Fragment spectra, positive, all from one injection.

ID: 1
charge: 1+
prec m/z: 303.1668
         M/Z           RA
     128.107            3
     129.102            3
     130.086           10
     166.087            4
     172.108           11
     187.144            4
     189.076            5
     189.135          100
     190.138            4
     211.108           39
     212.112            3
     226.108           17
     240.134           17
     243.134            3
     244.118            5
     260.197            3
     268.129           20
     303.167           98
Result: Best formula C12H22N4O5 as [M+H]+; not identified further. Observed at 0.6 min.
Peak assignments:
  m/z 130.086 C6H12NO2+
  m/z 166.087 C9H12NO2+
  m/z 172.108 C7H14N3O2+
  m/z 189.076 C8H13O5+
  m/z 189.135 C7H17N4O2+
  m/z 211.108 C10H15N2O3+ (loss of C2H8N2O2)
  m/z 226.108 C11H16NO4+ (loss of CH7N3O)
  m/z 240.134 C11H18N3O3+ (loss of CH5NO2)
  m/z 244.118 C11H18NO5+ (loss of CH5N3)
  m/z 268.129 C12H18N3O4+ (loss of H2O + NH3)
  m/z 303.167 precursor

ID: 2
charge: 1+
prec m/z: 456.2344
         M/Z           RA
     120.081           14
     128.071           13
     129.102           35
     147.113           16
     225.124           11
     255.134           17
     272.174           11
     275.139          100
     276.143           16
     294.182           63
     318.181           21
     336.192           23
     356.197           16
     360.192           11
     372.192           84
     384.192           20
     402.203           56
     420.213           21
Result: Likely formula C21H33N3O8 ([M+H]+, ion C21H34N3O8+). Class: Carboxylic acids and derivatives. (p = 0.94). Observed at 0.7 min.
Peak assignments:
  m/z 120.081 C8H10N+
  m/z 128.071 C6H10NO2+
  m/z 147.113 C6H15N2O2+
  m/z 225.124 C11H17N2O3+
  m/z 255.134 C12H19N2O4+
  m/z 275.139 C15H19N2O3+
  m/z 294.182 C15H24N3O3+
  m/z 318.181 C17H24N3O3+
  m/z 336.192 C17H26N3O4+
  m/z 356.197 C20H26N3O3+
  m/z 360.192 C19H26N3O4+ (loss of C2H8O4)
  m/z 372.192 C20H26N3O4+ (loss of CH8O4)
  m/z 384.192 C21H26N3O4+ (loss of H8O4)
  m/z 402.203 C21H28N3O5+ (loss of 3 H2O)
  m/z 420.213 C21H30N3O6+ (loss of 2 H2O)

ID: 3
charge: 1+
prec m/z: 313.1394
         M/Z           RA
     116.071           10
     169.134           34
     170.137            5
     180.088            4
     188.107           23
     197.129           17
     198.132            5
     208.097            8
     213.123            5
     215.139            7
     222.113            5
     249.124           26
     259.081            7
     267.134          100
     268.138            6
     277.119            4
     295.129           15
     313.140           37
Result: Likely formula C14H20N2O6 ([M+H]+, ion C14H21N2O6+). (p = 0.86). Observed at 0.7 min.
Peak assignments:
  m/z 116.071 C5H10NO2+
  m/z 169.134 C9H17N2O+
  m/z 188.107 C12H14NO+
  m/z 197.129 C10H17N2O2+
  m/z 208.097 C11H14NO3+
  m/z 213.123 C10H17N2O3+
  m/z 215.139 C10H19N2O3+ (loss of C4H2O3)
  m/z 222.113 C12H16NO3+ (loss of C2H5NO3)
  m/z 249.124 C13H17N2O3+ (loss of CH2O2 + H2O)
  m/z 267.134 C13H19N2O4+ (loss of CH2O2)
  m/z 277.119 C14H17N2O4+ (loss of 2 H2O)
  m/z 295.129 C14H19N2O5+ (loss of H2O)
  m/z 313.140 precursor

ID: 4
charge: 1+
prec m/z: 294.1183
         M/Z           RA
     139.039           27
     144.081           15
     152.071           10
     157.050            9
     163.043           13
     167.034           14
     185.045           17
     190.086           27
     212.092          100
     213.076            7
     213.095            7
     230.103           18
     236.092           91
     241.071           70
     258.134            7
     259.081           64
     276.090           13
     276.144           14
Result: The ion is C11H20NO8+. (p = 0.99). Observed at 0.8 min.
Peak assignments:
  m/z 139.039 C7H7O3+
  m/z 152.071 C8H10NO2+
  m/z 157.050 C7H9O4+
  m/z 167.034 C8H7O4+
  m/z 185.045 C8H9O5+
  m/z 212.092 C10H14NO4+ (loss of CH6O4)
  m/z 213.076 C10H13O5+ (loss of CH7NO3)
  m/z 230.103 C10H16NO5+ (loss of CH2O2 + H2O)
  m/z 241.071 C11H13O6+ (loss of 2 H2O + NH3)
  m/z 259.081 C11H15O7+ (loss of H2O + NH3)

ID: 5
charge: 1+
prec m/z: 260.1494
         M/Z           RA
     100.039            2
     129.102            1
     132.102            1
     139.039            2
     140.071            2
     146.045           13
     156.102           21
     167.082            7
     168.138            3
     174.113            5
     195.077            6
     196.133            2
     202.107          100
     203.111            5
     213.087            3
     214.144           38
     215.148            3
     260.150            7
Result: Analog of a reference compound (CC(=O)OCC(NC(CC(C)C)C(=O)O)C(=O)O); mass difference -1.9793, +CH2 -O. Formula C12H21NO5, [M+H]+. Treat the relationship as a lead only. Observed at 0.9 min.
Peak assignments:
  m/z 100.039 C4H6NO2+
  m/z 146.045 C5H8NO4+
  m/z 156.102 C8H14NO2+
  m/z 168.138 C10H18NO+ (loss of C2H4O4)
  m/z 174.113 C8H16NO3+ (loss of C4H6O2)
  m/z 202.107 C9H16NO4+ (loss of C3H6O)
  m/z 214.144 C11H20NO3+ (loss of CH2O2)
  m/z 260.150 precursor

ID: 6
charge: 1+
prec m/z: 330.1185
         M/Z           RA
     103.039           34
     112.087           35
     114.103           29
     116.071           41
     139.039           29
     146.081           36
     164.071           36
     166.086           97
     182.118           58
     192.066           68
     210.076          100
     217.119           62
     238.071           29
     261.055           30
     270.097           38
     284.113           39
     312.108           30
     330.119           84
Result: Best ion formula, uncertain: C14H20NO8+. (p = 0.77). Observed at 1.1 min.
Peak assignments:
  m/z 103.039 C4H7O3+
  m/z 116.071 C5H10NO2+
  m/z 139.039 C7H7O3+
  m/z 146.081 C6H12NO3+
  m/z 164.071 C9H10NO2+
  m/z 166.086 C9H12NO2+
  m/z 182.118 C10H16NO2+
  m/z 192.066 C10H10NO3+
  m/z 210.076 C10H12NO4+
  m/z 238.071 C11H12NO5+ (loss of C3H8O3)
  m/z 270.097 C12H16NO6+ (loss of C2H4O2)
  m/z 284.113 C13H18NO6+ (loss of CH2O2)
  m/z 312.108 C14H18NO7+ (loss of H2O)
  m/z 330.119 precursor

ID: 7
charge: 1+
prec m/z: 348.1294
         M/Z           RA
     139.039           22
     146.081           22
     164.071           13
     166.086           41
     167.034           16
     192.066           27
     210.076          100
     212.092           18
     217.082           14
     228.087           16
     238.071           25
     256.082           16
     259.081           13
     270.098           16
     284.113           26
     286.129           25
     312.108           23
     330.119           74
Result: The ion is C14H22NO9+. (p = 1.00). Observed at 1.1 min.
Peak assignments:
  m/z 139.039 C7H7O3+
  m/z 146.081 C6H12NO3+
  m/z 164.071 C9H10NO2+
  m/z 166.086 C9H12NO2+
  m/z 167.034 C8H7O4+
  m/z 210.076 C10H12NO4+
  m/z 212.092 C10H14NO4+
  m/z 228.087 C10H14NO5+
  m/z 238.071 C11H12NO5+
  m/z 256.082 C11H14NO6+ (loss of C3H8O3)
  m/z 259.081 C11H15O7+ (loss of C3H7NO2)
  m/z 270.098 C12H16NO6+ (loss of C2H6O3)
  m/z 284.113 C13H18NO6+ (loss of CH2O2 + H2O)
  m/z 286.129 C13H20NO6+ (loss of CH2O3)
  m/z 312.108 C14H18NO7+ (loss of 2 H2O)
  m/z 330.119 C14H20NO8+ (loss of H2O)

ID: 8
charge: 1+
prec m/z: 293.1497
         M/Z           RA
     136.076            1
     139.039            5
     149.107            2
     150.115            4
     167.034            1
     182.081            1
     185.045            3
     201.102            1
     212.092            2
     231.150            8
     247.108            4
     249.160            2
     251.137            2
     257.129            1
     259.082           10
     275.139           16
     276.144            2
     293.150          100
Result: The ion is C15H21N2O4+. (p = 0.96). Observed at 1.3 min.
Peak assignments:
  m/z 136.076 C8H10NO+
  m/z 139.039 C7H7O3+
  m/z 149.107 C9H13N2+
  m/z 150.115 C9H14N2+•
  m/z 167.034 C8H7O4+
  m/z 182.081 C9H12NO3+
  m/z 201.102 C12H13N2O+ (loss of C3H8O3)
  m/z 212.092 C10H14NO4+ (loss of C5H7N)
  m/z 231.150 C14H19N2O+ (loss of CH2O3)
  m/z 247.108 C13H15N2O3+ (loss of C2H6O)
  m/z 249.160 C14H21N2O2+ (loss of CO2)
  m/z 257.129 C15H17N2O2+ (loss of 2 H2O)
  m/z 275.139 C15H19N2O3+ (loss of H2O)
  m/z 293.150 precursor

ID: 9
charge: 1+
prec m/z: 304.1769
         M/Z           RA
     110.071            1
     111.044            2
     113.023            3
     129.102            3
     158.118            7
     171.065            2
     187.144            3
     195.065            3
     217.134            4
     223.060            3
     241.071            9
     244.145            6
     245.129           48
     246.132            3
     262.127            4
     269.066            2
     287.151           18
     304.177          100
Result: Likely formula C15H21N5O2 ([M+H]+, ion C15H22N5O2+). Class: Carboxylic acids and derivatives. (p = 0.94). Observed at 1.4 min.
Peak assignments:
  m/z 111.044 C6H7O2+
  m/z 158.118 C8H16NO2+
  m/z 187.144 C9H19N2O2+
  m/z 217.134 C13H17N2O+ (loss of C2H5N3O)
  m/z 244.145 C14H18N3O+ (loss of CH4N2O)
  m/z 245.129 C14H17N2O2+ (loss of CH5N3)
  m/z 287.151 C15H19N4O2+ (loss of NH3)
  m/z 304.177 precursor
Chance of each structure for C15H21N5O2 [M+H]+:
  N=C(N)NCCCC1NC(=O)C(Cc2ccccc2)NC1=O (0.43)
  something else (0.57)

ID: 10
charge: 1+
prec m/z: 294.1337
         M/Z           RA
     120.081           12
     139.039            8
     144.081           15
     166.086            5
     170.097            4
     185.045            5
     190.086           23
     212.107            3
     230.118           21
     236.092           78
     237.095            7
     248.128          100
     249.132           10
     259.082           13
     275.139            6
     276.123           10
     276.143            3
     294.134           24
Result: Likely formula C15H19NO5 ([M+H]+, ion C15H20NO5+). Class: Carboxylic acids and derivatives. (p = 0.96). Observed at 1.4 min.
Peak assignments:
  m/z 120.081 C8H10N+
  m/z 139.039 C7H7O3+
  m/z 144.081 C10H10N+
  m/z 166.086 C9H12NO2+
  m/z 170.097 C12H12N+
  m/z 185.045 C8H9O5+
  m/z 190.086 C11H12NO2+
  m/z 230.118 C14H16NO2+ (loss of CH2O2 + H2O)
  m/z 236.092 C12H14NO4+ (loss of C3H6O)
  m/z 248.128 C14H18NO3+ (loss of CH2O2)
  m/z 276.123 C15H18NO4+ (loss of H2O)
  m/z 294.134 precursor

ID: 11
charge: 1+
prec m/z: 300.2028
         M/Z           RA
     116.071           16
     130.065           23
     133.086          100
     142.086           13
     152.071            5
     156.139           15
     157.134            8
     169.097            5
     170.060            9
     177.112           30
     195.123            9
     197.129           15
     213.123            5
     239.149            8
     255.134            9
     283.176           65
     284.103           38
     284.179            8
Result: The ion is C12H30NO7+. (p = 0.97). Observed at 1.6 min.
Peak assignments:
  m/z 133.086 C6H13O3+
  m/z 152.071 C8H10NO2+
  m/z 156.139 C9H18NO+
  m/z 195.123 C8H19O5+
  m/z 239.149 C10H23O6+ (loss of C2H7NO)
  m/z 283.176 C12H27O7+ (loss of NH3)

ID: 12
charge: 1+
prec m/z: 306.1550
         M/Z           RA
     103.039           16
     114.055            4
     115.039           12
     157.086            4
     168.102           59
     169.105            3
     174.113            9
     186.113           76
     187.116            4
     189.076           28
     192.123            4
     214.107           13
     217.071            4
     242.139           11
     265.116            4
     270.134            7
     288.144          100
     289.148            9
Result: Likely formula C13H23NO7 ([M+H]+, ion C13H24NO7+). (p = 1.00). Observed at 1.8 min.
Peak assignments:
  m/z 103.039 C4H7O3+
  m/z 115.039 C5H7O3+
  m/z 157.086 C8H13O3+
  m/z 168.102 C9H14NO2+
  m/z 174.113 C8H16NO3+
  m/z 186.113 C9H16NO3+
  m/z 189.076 C8H13O5+
  m/z 214.107 C10H16NO4+ (loss of C3H8O3)
  m/z 242.139 C12H20NO4+ (loss of CH2O2 + H2O)
  m/z 270.134 C13H20NO5+ (loss of 2 H2O)
  m/z 288.144 C13H22NO6+ (loss of H2O)

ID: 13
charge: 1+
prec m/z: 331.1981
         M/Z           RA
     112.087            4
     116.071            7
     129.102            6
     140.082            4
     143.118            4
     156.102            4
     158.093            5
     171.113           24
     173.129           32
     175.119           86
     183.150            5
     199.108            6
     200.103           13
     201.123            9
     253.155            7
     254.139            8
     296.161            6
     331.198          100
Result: Likely formula C14H26N4O5 ([M+H]+, ion C14H27N4O5+). (p = 0.93). Observed at 1.9 min.
Peak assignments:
  m/z 112.087 C5H10N3+
  m/z 116.071 C5H10NO2+
  m/z 140.082 C6H10N3O+
  m/z 143.118 C7H15N2O+
  m/z 156.102 C8H14NO2+
  m/z 158.093 C6H12N3O2+
  m/z 171.113 C8H15N2O2+
  m/z 173.129 C8H17N2O2+
  m/z 175.119 C6H15N4O2+
  m/z 183.150 C10H19N2O+
  m/z 199.108 C9H15N2O3+
  m/z 200.103 C8H14N3O3+
  m/z 201.123 C9H17N2O3+
  m/z 253.155 C13H21N2O3+ (loss of CH6N2O2)
  m/z 254.139 C13H20NO4+ (loss of CH7N3O)
  m/z 296.161 C14H22N3O4+ (loss of H2O + NH3)
  m/z 331.198 precursor

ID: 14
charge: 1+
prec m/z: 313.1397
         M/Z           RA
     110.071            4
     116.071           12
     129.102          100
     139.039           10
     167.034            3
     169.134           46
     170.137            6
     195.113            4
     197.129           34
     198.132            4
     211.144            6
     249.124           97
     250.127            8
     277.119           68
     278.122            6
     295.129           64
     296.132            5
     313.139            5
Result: Likely formula C14H20N2O6 ([M+H]+, ion C14H21N2O6+). (p = 0.86). Observed at 1.9 min.
Peak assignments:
  m/z 116.071 C5H10NO2+
  m/z 139.039 C7H7O3+
  m/z 169.134 C9H17N2O+
  m/z 195.113 C10H15N2O2+
  m/z 197.129 C10H17N2O2+
  m/z 211.144 C11H19N2O2+
  m/z 249.124 C13H17N2O3+ (loss of CH2O2 + H2O)
  m/z 277.119 C14H17N2O4+ (loss of 2 H2O)
  m/z 295.129 C14H19N2O5+ (loss of H2O)
  m/z 313.139 precursor

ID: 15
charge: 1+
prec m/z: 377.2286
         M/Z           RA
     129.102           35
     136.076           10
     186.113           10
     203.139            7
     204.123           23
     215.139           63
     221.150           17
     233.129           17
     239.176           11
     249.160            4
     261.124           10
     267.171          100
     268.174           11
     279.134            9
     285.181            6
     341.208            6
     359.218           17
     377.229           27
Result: Likely formula C17H32N2O7 ([M+H]+, ion C17H33N2O7+). (p = 0.89). Observed at 1.9 min.
Peak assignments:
  m/z 136.076 C8H10NO+
  m/z 186.113 C9H16NO3+
  m/z 203.139 C9H19N2O3+
  m/z 204.123 C9H18NO4+
  m/z 215.139 C10H19N2O3+
  m/z 221.150 C9H21N2O4+
  m/z 239.176 C13H23N2O2+
  m/z 249.160 C14H21N2O2+
  m/z 261.124 C14H17N2O3+
  m/z 267.171 C14H23N2O3+
  m/z 279.134 C14H19N2O4+ (loss of C3H14O3)
  m/z 285.181 C14H25N2O4+ (loss of C3H8O3)
  m/z 341.208 C17H29N2O5+ (loss of 2 H2O)
  m/z 359.218 C17H31N2O6+ (loss of H2O)
  m/z 377.229 precursor

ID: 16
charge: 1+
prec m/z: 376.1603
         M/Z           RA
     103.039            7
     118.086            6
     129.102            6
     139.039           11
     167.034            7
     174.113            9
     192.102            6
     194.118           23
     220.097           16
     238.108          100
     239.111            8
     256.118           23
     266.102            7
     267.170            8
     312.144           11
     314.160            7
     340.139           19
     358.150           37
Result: The ion is C16H26NO9+. Class: Carboxylic acids and derivatives. (p = 0.99). Observed at 2.0 min.
Peak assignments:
  m/z 103.039 C4H7O3+
  m/z 118.086 C5H12NO2+
  m/z 139.039 C7H7O3+
  m/z 167.034 C8H7O4+
  m/z 174.113 C8H16NO3+
  m/z 192.102 C11H14NO2+
  m/z 194.118 C11H16NO2+
  m/z 238.108 C12H16NO4+
  m/z 256.118 C12H18NO5+
  m/z 266.102 C13H16NO5+
  m/z 312.144 C15H22NO6+ (loss of CH2O2 + H2O)
  m/z 314.160 C15H24NO6+ (loss of CH2O3)
  m/z 340.139 C16H22NO7+ (loss of 2 H2O)
  m/z 358.150 C16H24NO8+ (loss of H2O)

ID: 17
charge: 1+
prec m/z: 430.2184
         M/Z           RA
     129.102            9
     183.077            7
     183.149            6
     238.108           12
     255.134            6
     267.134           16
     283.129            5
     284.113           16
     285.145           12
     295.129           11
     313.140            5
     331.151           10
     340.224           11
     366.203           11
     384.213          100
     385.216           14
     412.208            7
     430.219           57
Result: Likely formula C19H31N3O8 ([M+H]+, ion C19H32N3O8+). Class: Carboxylic acids and derivatives. (p = 0.97). Observed at 2.0 min.
Peak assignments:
  m/z 183.077 C8H11N2O3+
  m/z 183.149 C10H19N2O+
  m/z 238.108 C12H16NO4+
  m/z 255.134 C12H19N2O4+
  m/z 267.134 C13H19N2O4+
  m/z 283.129 C13H19N2O5+
  m/z 284.113 C13H18NO6+
  m/z 285.145 C13H21N2O5+
  m/z 295.129 C14H19N2O5+
  m/z 313.140 C14H21N2O6+
  m/z 331.151 C14H23N2O7+ (loss of C5H9NO)
  m/z 340.224 C17H30N3O4+ (loss of C2H2O4)
  m/z 366.203 C18H28N3O5+ (loss of CH2O2 + H2O)
  m/z 384.213 C18H30N3O6+ (loss of CH2O2)
  m/z 412.208 C19H30N3O7+ (loss of H2O)
  m/z 430.219 precursor

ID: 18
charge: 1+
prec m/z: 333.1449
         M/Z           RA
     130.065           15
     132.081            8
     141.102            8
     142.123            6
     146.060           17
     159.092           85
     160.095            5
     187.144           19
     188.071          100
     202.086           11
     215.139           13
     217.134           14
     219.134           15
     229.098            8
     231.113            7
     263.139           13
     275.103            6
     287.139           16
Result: Likely formula C17H20N2O5 ([M+H]+, ion C17H21N2O5+). Class: Carboxylic acids and derivatives. (p = 0.79). Observed at 2.0 min.
Peak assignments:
  m/z 130.065 C9H8N+
  m/z 132.081 C9H10N+
  m/z 141.102 C7H13N2O+
  m/z 142.123 C8H16NO+
  m/z 146.060 C9H8NO+
  m/z 159.092 C10H11N2+
  m/z 188.071 C11H10NO2+
  m/z 202.086 C12H12NO2+
  m/z 217.134 C13H17N2O+
  m/z 229.098 C13H13N2O2+
  m/z 231.113 C13H15N2O2+
  m/z 263.139 C14H19N2O3+ (loss of C3H2O2)
  m/z 275.103 C14H15N2O4+ (loss of C3H6O)
  m/z 287.139 C16H19N2O3+ (loss of CH2O2)
Chance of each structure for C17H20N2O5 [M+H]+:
  CC(CCC(=O)NC(Cc1c[nH]c2ccccc12)C(=O)O)C(=O)O (0.12)
  O=C(O)CCCCC(=O)NC(Cc1c[nH]c2ccccc12)C(=O)O (in silico) (0.08)
  CCOC(=O)CCC(=O)NC(Cc1c[nH]c2ccccc12)C(=O)O (0.04)
  CC(CCC(=O)O)C(=O)NC(Cc1c[nH]c2ccccc12)C(=O)O (0.03)
  something else (0.73)

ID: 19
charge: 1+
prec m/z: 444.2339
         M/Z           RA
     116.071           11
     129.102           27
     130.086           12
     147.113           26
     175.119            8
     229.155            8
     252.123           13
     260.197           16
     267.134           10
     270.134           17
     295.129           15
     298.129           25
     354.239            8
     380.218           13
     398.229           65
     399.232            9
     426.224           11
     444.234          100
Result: Likely formula C20H33N3O8 ([M+H]+, ion C20H34N3O8+). Class: Carboxylic acids and derivatives. (p = 0.88). Observed at 2.0 min.
Peak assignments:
  m/z 116.071 C5H10NO2+
  m/z 130.086 C6H12NO2+
  m/z 147.113 C6H15N2O2+
  m/z 229.155 C11H21N2O3+
  m/z 252.123 C13H18NO4+
  m/z 260.197 C12H26N3O3+
  m/z 267.134 C13H19N2O4+
  m/z 270.134 C13H20NO5+
  m/z 295.129 C14H19N2O5+
  m/z 298.129 C14H20NO6+
  m/z 354.239 C18H32N3O4+ (loss of C2H2O4)
  m/z 380.218 C19H30N3O5+ (loss of CH2O2 + H2O)
  m/z 398.229 C19H32N3O6+ (loss of CH2O2)
  m/z 426.224 C20H32N3O7+ (loss of H2O)
  m/z 444.234 precursor

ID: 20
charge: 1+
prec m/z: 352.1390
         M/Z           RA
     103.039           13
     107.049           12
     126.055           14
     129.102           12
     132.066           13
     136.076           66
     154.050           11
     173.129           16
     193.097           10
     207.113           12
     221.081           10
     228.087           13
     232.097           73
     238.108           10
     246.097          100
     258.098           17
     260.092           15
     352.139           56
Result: The ion is C17H22NO7+. Class: Carboxylic acids and derivatives. (p = 0.99). Observed at 2.1 min.
Peak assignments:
  m/z 103.039 C4H7O3+
  m/z 107.049 C7H7O+
  m/z 126.055 C6H8NO2+
  m/z 132.066 C5H10NO3+
  m/z 136.076 C8H10NO+
  m/z 154.050 C7H8NO3+
  m/z 221.081 C12H13O4+
  m/z 228.087 C10H14NO5+
  m/z 232.097 C13H14NO3+
  m/z 238.108 C12H16NO4+
  m/z 246.097 C10H16NO6+
  m/z 258.098 C11H16NO6+ (loss of C6H6O)
  m/z 260.092 C14H14NO4+ (loss of C3H8O3)
  m/z 352.139 precursor

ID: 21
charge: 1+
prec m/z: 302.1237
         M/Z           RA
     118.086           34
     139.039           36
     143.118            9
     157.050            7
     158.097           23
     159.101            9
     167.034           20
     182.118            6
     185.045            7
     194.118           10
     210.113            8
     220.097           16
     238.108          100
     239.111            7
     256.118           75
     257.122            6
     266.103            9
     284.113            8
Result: Likely formula C13H19NO7 ([M+H]+, ion C13H20NO7+). Class: Carboxylic acids and derivatives. (p = 0.98). Observed at 2.2 min.
Peak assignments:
  m/z 118.086 C5H12NO2+
  m/z 139.039 C7H7O3+
  m/z 157.050 C7H9O4+
  m/z 158.097 C11H12N+
  m/z 167.034 C8H7O4+
  m/z 182.118 C10H16NO2+
  m/z 185.045 C8H9O5+
  m/z 194.118 C11H16NO2+
  m/z 210.113 C11H16NO3+ (loss of C2H4O4)
  m/z 220.097 C12H14NO3+ (loss of CH6O4)
  m/z 238.108 C12H16NO4+ (loss of CH2O2 + H2O)
  m/z 256.118 C12H18NO5+ (loss of CH2O2)
  m/z 266.103 C13H16NO5+ (loss of 2 H2O)
  m/z 284.113 C13H18NO6+ (loss of H2O)

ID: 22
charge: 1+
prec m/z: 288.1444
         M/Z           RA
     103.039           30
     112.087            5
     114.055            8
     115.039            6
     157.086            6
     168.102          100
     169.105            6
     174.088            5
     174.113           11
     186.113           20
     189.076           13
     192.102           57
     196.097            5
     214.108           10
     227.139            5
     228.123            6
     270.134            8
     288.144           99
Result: The ion is C13H22NO6+. (p = 0.96). Observed at 2.2 min.
Peak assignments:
  m/z 103.039 C4H7O3+
  m/z 114.055 C5H8NO2+
  m/z 115.039 C5H7O3+
  m/z 157.086 C8H13O3+
  m/z 168.102 C9H14NO2+
  m/z 174.113 C8H16NO3+
  m/z 186.113 C9H16NO3+
  m/z 189.076 C8H13O5+ (loss of C5H9NO)
  m/z 192.102 C11H14NO2+ (loss of C2H8O4)
  m/z 196.097 C10H14NO3+ (loss of C3H8O3)
  m/z 214.108 C10H16NO4+ (loss of C3H6O2)
  m/z 228.123 C11H18NO4+ (loss of C2H4O2)
  m/z 270.134 C13H20NO5+ (loss of H2O)
  m/z 288.144 precursor

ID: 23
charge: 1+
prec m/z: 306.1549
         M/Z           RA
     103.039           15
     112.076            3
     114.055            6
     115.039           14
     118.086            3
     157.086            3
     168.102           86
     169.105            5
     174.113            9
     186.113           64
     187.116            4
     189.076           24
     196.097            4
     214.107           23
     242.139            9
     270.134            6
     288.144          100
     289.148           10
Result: Likely formula C13H23NO7 ([M+H]+, ion C13H24NO7+). (p = 1.00). Observed at 2.2 min.
Peak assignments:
  m/z 103.039 C4H7O3+
  m/z 114.055 C5H8NO2+
  m/z 115.039 C5H7O3+
  m/z 168.102 C9H14NO2+
  m/z 174.113 C8H16NO3+
  m/z 186.113 C9H16NO3+
  m/z 189.076 C8H13O5+
  m/z 196.097 C10H14NO3+
  m/z 214.107 C10H16NO4+ (loss of C3H8O3)
  m/z 242.139 C12H20NO4+ (loss of CH2O2 + H2O)
  m/z 270.134 C13H20NO5+ (loss of 2 H2O)
  m/z 288.144 C13H22NO6+ (loss of H2O)

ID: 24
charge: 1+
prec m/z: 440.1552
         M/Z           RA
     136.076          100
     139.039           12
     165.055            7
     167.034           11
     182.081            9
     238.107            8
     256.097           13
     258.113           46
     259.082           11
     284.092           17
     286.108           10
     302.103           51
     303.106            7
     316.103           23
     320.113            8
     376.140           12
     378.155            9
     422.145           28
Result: The ion is C20H26NO10+. (p = 0.95). Observed at 2.3 min.
Peak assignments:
  m/z 136.076 C8H10NO+
  m/z 139.039 C7H7O3+
  m/z 165.055 C9H9O3+
  m/z 167.034 C8H7O4+
  m/z 182.081 C9H12NO3+
  m/z 238.107 C12H16NO4+
  m/z 256.097 C15H14NO3+
  m/z 258.113 C15H16NO3+
  m/z 259.082 C11H15O7+
  m/z 286.108 C16H16NO4+
  m/z 302.103 C16H16NO5+
  m/z 316.103 C13H18NO8+
  m/z 320.113 C16H18NO6+
  m/z 376.140 C19H22NO7+ (loss of CH2O2 + H2O)
  m/z 378.155 C19H24NO7+ (loss of CH2O3)
  m/z 422.145 C20H24NO9+ (loss of H2O)

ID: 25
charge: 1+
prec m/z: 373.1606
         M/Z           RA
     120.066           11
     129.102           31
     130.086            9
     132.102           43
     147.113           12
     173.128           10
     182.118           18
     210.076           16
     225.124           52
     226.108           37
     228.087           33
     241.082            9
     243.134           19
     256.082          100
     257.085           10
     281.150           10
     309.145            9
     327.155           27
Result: Likely formula C16H24N2O8 ([M+H]+, ion C16H25N2O8+). Class: Carboxylic acids and derivatives. (p = 0.92). Observed at 2.3 min.
Peak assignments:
  m/z 120.066 C4H10NO3+
  m/z 130.086 C6H12NO2+
  m/z 132.102 C6H14NO2+
  m/z 147.113 C6H15N2O2+
  m/z 173.128 C8H17N2O2+
  m/z 182.118 C10H16NO2+
  m/z 210.076 C10H12NO4+
  m/z 225.124 C11H17N2O3+
  m/z 226.108 C11H16NO4+
  m/z 228.087 C10H14NO5+
  m/z 241.082 C10H13N2O5+
  m/z 243.134 C11H19N2O4+
  m/z 256.082 C11H14NO6+
  m/z 281.150 C14H21N2O4+ (loss of C2H4O4)
  m/z 309.145 C15H21N2O5+ (loss of CH2O2 + H2O)
  m/z 327.155 C15H23N2O6+ (loss of CH2O2)

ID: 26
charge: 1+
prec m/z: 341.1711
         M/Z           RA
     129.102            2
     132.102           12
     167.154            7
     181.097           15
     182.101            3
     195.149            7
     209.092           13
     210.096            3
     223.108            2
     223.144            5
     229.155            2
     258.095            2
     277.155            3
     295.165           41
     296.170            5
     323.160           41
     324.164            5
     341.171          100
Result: Likely formula C16H24N2O6 ([M+H]+, ion C16H25N2O6+). (p = 0.77). Observed at 2.3 min.
Peak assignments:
  m/z 132.102 C6H14NO2+
  m/z 167.154 C10H19N2+
  m/z 181.097 C9H13N2O2+
  m/z 195.149 C11H19N2O+
  m/z 209.092 C10H13N2O3+
  m/z 223.108 C11H15N2O3+
  m/z 223.144 C12H19N2O2+
  m/z 229.155 C11H21N2O3+
  m/z 277.155 C15H21N2O3+ (loss of CH2O2 + H2O)
  m/z 295.165 C15H23N2O4+ (loss of CH2O2)
  m/z 323.160 C16H23N2O5+ (loss of H2O)
  m/z 341.171 precursor

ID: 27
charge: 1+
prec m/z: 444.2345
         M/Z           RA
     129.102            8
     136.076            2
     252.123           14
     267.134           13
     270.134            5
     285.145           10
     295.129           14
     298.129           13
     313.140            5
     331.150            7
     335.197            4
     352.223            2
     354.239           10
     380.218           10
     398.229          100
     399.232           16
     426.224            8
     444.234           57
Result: Likely formula C20H33N3O8 ([M+H]+, ion C20H34N3O8+). Class: Carboxylic acids and derivatives. (p = 0.94). Observed at 2.5 min.
Peak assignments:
  m/z 252.123 C13H18NO4+
  m/z 267.134 C13H19N2O4+
  m/z 270.134 C13H20NO5+
  m/z 285.145 C13H21N2O5+
  m/z 295.129 C14H19N2O5+
  m/z 298.129 C14H20NO6+
  m/z 313.140 C14H21N2O6+
  m/z 331.150 C14H23N2O7+
  m/z 354.239 C18H32N3O4+ (loss of C2H2O4)
  m/z 380.218 C19H30N3O5+ (loss of CH2O2 + H2O)
  m/z 398.229 C19H32N3O6+ (loss of CH2O2)
  m/z 426.224 C20H32N3O7+ (loss of H2O)
  m/z 444.234 precursor

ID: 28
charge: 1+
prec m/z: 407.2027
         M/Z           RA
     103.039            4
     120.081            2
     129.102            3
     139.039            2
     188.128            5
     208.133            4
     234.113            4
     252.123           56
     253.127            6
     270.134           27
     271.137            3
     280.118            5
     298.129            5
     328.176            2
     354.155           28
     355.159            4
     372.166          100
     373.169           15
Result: The ion is C17H31N2O9+. Another ion of the same compound would help confirm this. (p = 0.93). Observed at 2.6 min.
Peak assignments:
  m/z 188.128 C9H18NO3+
  m/z 270.134 C13H20NO5+
  m/z 280.118 C14H18NO5+
  m/z 298.129 C14H20NO6+
  m/z 354.155 C17H24NO7+ (loss of 2 H2O + NH3)
  m/z 372.166 C17H26NO8+ (loss of H2O + NH3)

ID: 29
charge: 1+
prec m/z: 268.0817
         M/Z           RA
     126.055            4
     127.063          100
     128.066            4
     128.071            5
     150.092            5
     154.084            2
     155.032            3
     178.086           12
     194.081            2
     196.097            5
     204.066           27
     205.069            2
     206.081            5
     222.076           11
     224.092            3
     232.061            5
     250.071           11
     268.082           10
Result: Likely formula C12H13NO6 ([M+H]+, ion C12H14NO6+). (p = 0.82). Observed at 2.6 min.
Peak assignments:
  m/z 128.071 C6H10NO2+
  m/z 150.092 C9H12NO+
  m/z 178.086 C10H12NO2+ (loss of C2H2O4)
  m/z 196.097 C10H14NO3+ (loss of C2O3)
  m/z 204.066 C11H10NO3+ (loss of CH2O2 + H2O)
  m/z 206.081 C11H12NO3+ (loss of CH2O3)
  m/z 222.076 C11H12NO4+ (loss of CH2O2)
  m/z 232.061 C12H10NO4+ (loss of 2 H2O)
  m/z 250.071 C12H12NO5+ (loss of H2O)
  m/z 268.082 precursor

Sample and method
Source: Pseudomonas sp. OK266
Mass spectrometer: Q Exactive
Preparation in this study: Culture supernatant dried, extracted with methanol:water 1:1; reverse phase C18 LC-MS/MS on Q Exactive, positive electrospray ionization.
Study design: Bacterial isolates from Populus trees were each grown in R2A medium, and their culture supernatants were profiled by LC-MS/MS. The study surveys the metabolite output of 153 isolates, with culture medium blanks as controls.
Medium: R2A
Strain: Pseudomonas sp. OK266
Material: culture supernatant
Extract: methanol-water (1:1)
Method: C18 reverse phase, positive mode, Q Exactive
Project: Populus trees 153 microbial isolates
